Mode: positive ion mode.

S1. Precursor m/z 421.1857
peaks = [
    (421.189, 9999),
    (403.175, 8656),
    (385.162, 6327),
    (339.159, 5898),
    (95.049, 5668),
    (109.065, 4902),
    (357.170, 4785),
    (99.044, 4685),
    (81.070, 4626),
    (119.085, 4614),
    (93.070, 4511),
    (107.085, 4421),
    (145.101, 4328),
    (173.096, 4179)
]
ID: Composition C22H29O8+; not identified further. Observed at 251 s.
Peak assignments: 421.189: precursor | 403.175: C22H27O7+ loss of H2O | 357.170: C21H25O5+ loss of CH2O2 + H2O | 339.159: C21H23O4+ loss of CH6O4 | 173.096: C12H13O+ | 145.101: C11H13+ | 119.085: C9H11+ | 109.065: C7H9O+ | 107.085: C8H11+ | 99.044: C5H7O2+ | 95.049: C6H7O+ | 93.070: C7H9+ | 81.070: C6H9+

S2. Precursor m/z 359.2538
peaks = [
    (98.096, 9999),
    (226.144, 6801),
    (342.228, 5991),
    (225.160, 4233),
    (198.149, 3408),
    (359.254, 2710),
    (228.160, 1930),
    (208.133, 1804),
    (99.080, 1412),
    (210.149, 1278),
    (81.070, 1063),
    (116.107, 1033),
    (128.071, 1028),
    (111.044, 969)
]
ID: C18H35N2O5+; most likely C18H34N2O5 as [M+H]+. No structure assigned. Observed at 217 s.
Peak assignments: 359.254: precursor | 342.228: C18H32NO5+ loss of NH3 | 228.160: C12H22NO3+ | 226.144: C12H20NO3+ | 225.160: C12H21N2O2+ | 210.149: C12H20NO2+ | 198.149: C11H20NO2+ | 128.071: C6H10NO2+ | 116.107: C6H14NO+ | 111.044: C6H7O2+ | 99.080: C6H11O+ | 98.096: C6H12N+ | 81.070: C6H9+

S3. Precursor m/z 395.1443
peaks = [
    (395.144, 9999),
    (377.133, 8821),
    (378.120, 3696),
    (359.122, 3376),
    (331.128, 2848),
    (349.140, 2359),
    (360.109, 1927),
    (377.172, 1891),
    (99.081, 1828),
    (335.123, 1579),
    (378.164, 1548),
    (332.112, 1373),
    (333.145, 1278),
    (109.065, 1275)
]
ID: Ion formula probably C18H23N2O8+. Observed at 132 s.
Peak assignments: 395.144: precursor | 378.120: C18H20NO8+ loss of NH3 | 377.133: C18H21N2O7+ loss of H2O | 360.109: C18H18NO7+ loss of H2O + NH3 | 359.122: C18H19N2O6+ loss of 2 H2O | 349.140: C17H21N2O6+ loss of CH2O2 | 335.123: C16H19N2O6+ loss of C2H4O2 | 333.145: C17H21N2O5+ loss of CH2O3 | 332.112: C17H18NO6+ loss of CH5NO2 | 331.128: C17H19N2O5+ loss of CH2O2 + H2O | 109.065: C7H9O+ | 99.081: C6H11O+

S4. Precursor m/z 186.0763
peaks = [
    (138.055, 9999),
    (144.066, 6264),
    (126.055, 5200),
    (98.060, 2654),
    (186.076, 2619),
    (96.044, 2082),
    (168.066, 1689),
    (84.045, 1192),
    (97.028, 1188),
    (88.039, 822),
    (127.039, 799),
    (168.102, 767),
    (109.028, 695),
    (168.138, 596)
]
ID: Composition C8H12NO4+; not identified further. Likely class: Organooxygen compounds. Observed at 38 s.
Chance of each structure: N-acetylglucosamine, CC(=O)NC1C(O)OC(CO)C(O)C1O as [M+H-2H2O]+ (30%) | N-Acetyl-D-Mannosamine, CC(=O)NC(C=O)C(O)C(O)C(O)CO as [M+H-2H2O]+ (13%) | CC(=O)NC1C2OCC(O2)C(O)C1O as [M+H-H2O]+ (9%) | 2-Acetamidoglucal, CC(=O)NC1=COC(CO)C(O)C1O as [M+H-H2O]+ (8%) | CC(=O)NC1=CC(O)C(CO)OC1O as [M+H-H2O]+ (6%) | not listed (34%)
Peak assignments: 186.076: precursor | 168.066: C8H10NO3+ loss of H2O | 144.066: C6H10NO3+ loss of C2H2O | 138.055: C7H8NO2+ loss of CH4O2 | 127.039: C6H7O3+ loss of C2H5NO | 126.055: C6H8NO2+ loss of C2H4O2 | 109.028: C6H5O2+ loss of C2H7NO2 | 98.060: C5H8NO+ loss of C3H4O3 | 97.028: C5H5O2+ loss of C3H7NO2 | 96.044: C5H6NO+ loss of C3H6O3 | 88.039: C3H6NO2+ loss of C5H6O2 | 84.045: C4H6NO+

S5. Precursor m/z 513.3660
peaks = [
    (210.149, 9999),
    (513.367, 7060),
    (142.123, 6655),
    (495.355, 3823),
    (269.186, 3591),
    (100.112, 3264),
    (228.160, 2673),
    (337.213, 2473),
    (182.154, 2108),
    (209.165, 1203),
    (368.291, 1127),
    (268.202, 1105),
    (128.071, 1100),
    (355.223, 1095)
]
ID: C26H49N4O6+; most likely C26H48N4O6 as [M+H]+. No structure assigned. Observed at 210 s.
Peak assignments: 513.367: precursor | 495.355: C26H47N4O5+ loss of H2O | 368.291: C20H38N3O3+ | 355.223: C18H31N2O5+ | 337.213: C18H29N2O4+ | 269.186: C14H25N2O3+ | 268.202: C14H26N3O2+ | 228.160: C12H22NO3+ | 210.149: C12H20NO2+ | 209.165: C12H21N2O+ | 182.154: C11H20NO+ | 142.123: C8H16NO+ | 128.071: C6H10NO2+ | 100.112: C6H14N+

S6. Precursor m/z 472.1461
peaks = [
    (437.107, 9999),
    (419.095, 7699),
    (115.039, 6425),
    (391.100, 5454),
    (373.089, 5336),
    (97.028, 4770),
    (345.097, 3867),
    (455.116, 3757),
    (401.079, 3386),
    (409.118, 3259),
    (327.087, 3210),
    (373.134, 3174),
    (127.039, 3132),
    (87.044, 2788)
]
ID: C20H26NO12+; most likely C20H22O12 as [M+NH4]+. No structure assigned. Observed at 117 s.
Peak assignments: 437.107: C20H21O11+ loss of H2O + NH3 | 345.097: C18H17O7+ | 327.087: C18H15O6+ | 127.039: C6H7O3+ | 115.039: C5H7O3+ | 97.028: C5H5O2+ | 87.044: C4H7O2+

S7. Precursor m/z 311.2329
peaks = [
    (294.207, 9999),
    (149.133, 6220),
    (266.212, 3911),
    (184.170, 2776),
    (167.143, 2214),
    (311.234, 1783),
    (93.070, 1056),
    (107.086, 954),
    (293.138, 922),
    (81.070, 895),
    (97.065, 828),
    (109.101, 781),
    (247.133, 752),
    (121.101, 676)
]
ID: Ion formula probably C17H31N2O3+. Observed at 251 s.
Peak assignments: 311.234: precursor | 294.207: C17H28NO3+ loss of NH3 | 266.212: C16H28NO2+ loss of CH3NO | 184.170: C11H22NO+ | 167.143: C11H19O+ | 149.133: C11H17+ | 121.101: C9H13+ | 109.101: C8H13+ | 107.086: C8H11+ | 97.065: C6H9O+ | 93.070: C7H9+ | 81.070: C6H9+

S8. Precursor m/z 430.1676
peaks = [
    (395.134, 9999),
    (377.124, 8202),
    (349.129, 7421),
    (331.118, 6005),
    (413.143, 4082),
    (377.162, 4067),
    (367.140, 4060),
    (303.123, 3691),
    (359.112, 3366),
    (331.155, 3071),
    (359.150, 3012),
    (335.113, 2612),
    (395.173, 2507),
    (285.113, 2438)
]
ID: Unknown. Observed at 186 s.

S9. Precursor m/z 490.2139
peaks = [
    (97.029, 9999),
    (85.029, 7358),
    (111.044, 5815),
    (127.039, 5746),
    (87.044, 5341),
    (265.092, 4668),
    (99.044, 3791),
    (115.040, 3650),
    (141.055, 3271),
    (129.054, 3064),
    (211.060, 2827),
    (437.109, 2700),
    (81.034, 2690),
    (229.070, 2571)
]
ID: C18H36NO14+; most likely C18H32O14 as [M+NH4]+. No structure assigned. Observed at 59 s.
Peak assignments: 265.092: C10H17O8+ | 229.070: C10H13O6+ | 211.060: C10H11O5+ | 141.055: C7H9O3+ | 129.054: C6H9O3+ | 127.039: C6H7O3+ | 115.040: C5H7O3+ | 111.044: C6H7O2+ | 99.044: C5H7O2+ | 97.029: C5H5O2+ | 87.044: C4H7O2+ | 85.029: C4H5O2+ | 81.034: C5H5O+

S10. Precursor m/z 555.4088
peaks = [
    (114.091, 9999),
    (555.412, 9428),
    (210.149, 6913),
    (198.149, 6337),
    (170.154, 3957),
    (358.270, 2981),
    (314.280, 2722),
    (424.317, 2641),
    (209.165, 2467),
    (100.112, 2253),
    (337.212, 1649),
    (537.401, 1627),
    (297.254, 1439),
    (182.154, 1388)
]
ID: C29H55N4O6+; most likely C29H54N4O6 as [M+H]+. No structure assigned. Observed at 258 s.
Peak assignments: 555.412: precursor | 537.401: C29H53N4O5+ loss of H2O | 424.317: C23H42N3O4+ | 358.270: C18H36N3O4+ | 337.212: C18H29N2O4+ | 314.280: C17H36N3O2+ | 297.254: C17H33N2O2+ | 210.149: C12H20NO2+ | 209.165: C12H21N2O+ | 198.149: C11H20NO2+ | 182.154: C11H20NO+ | 170.154: C10H20NO+ | 114.091: C6H12NO+ | 100.112: C6H14N+

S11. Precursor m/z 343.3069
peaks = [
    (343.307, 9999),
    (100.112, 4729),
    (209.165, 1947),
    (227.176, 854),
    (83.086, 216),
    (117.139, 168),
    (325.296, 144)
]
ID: C18H39N4O2+; most likely C18H38N4O2 as [M+H]+. No structure assigned. Observed at 121 s.
Chance of each structure for C18H38N4O2 [M+H]+: N,N'-bis(6-aminohexyl)hexanediamide, NCCCCCCNC(=O)CCCCC(=O)NCCCCCCN (53%) | not listed (47%)
Peak assignments: 343.307: precursor | 227.176: C12H23N2O2+ | 100.112: C6H14N+ | 83.086: C6H11+

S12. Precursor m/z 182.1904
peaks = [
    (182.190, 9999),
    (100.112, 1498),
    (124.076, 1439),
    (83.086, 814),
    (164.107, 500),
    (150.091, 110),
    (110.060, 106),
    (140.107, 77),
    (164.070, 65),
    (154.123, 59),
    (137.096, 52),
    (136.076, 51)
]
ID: Composition C12H24N+; not identified further. Observed at 207 s.
Peak assignments: 182.190: precursor | 100.112: C6H14N+ loss of C6H10 | 83.086: C6H11+ loss of C6H13N

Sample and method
Source given for the study: environmental samples
MS platform: Q Exactive
Study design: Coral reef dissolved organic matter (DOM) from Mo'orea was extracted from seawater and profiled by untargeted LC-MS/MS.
Material: seawater DOM (PPL extract)
Method: Q Exactive LC-MS/MS, PPL extract
Setting: coral reef, Mo'orea
Title: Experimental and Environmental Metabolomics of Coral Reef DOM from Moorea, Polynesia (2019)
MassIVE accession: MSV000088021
